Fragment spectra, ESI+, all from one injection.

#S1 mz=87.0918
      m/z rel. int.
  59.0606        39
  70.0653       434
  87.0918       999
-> Ion formula C4H11N2+; adduct and structure open. (p = 1.00). RT = 7.6 min Collision energy 57.
Peak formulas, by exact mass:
59.0606 C2H7N2+ loss of C2H4
70.0653 C4H8N+ loss of NH3
87.0918 C4H11N2+ precursor

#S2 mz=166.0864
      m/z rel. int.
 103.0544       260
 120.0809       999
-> [M+H]+, C9H11NO2, NC(Cc1ccccc1)C(=O)O, Phenylalanine [level 2]. RT = 7.5 min Collision energy 57.
Peak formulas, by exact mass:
103.0544 C8H7+ loss of CH5NO2
120.0809 C8H10N+ loss of CH2O2

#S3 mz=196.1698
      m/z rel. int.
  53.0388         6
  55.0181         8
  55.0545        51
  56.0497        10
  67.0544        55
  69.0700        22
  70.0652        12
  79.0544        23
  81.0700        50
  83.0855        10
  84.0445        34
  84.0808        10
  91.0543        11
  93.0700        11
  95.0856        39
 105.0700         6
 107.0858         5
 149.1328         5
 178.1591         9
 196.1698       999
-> Likely formula C12H21NO ([M+H]+, ion C12H22NO+). (p = 0.75). RT = 7.5 min Collision energy 57.
Structure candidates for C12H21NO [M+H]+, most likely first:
5-[(E)-oct-1-enyl]pyrrolidin-2-one, CCCCCCC=CC1CCC(=O)N1 0.17
none of these 0.83
Peak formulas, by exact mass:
53.0388 C4H5+ loss of C8H17NO
55.0181 C3H3O+ loss of C9H19N
55.0545 C4H7+ loss of C8H15NO
56.0497 C3H6N+ loss of C9H16O
67.0544 C5H7+ loss of C7H15NO
69.0700 C5H9+ loss of C7H13NO
70.0652 C4H8N+ loss of C8H14O
79.0544 C6H7+ loss of C6H15NO
81.0700 C6H9+ loss of C6H13NO
83.0855 C6H11+ loss of C6H11NO
84.0445 C4H6NO+ loss of C8H16
84.0808 C5H10N+ loss of C7H12O
91.0543 C7H7+ loss of C5H15NO
93.0700 C7H9+ loss of C5H13NO
95.0856 C7H11+ loss of C5H11NO
105.0700 C8H9+ loss of C4H13NO
107.0858 C8H11+ loss of C4H11NO
149.1328 C11H17+ loss of CH5NO
178.1591 C12H20N+ loss of H2O
196.1698 C12H22NO+ precursor

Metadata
Species named by the depositors: Eggerthella lenta
Instrument: Thermo Q Exactive HF hybrid Orbitrap
Run details: chromatography: HILIC; ACQUITY UPLC BEH Amide (150 x 2.1mm,1.7um); material: Bacterial culture supernatant
Project: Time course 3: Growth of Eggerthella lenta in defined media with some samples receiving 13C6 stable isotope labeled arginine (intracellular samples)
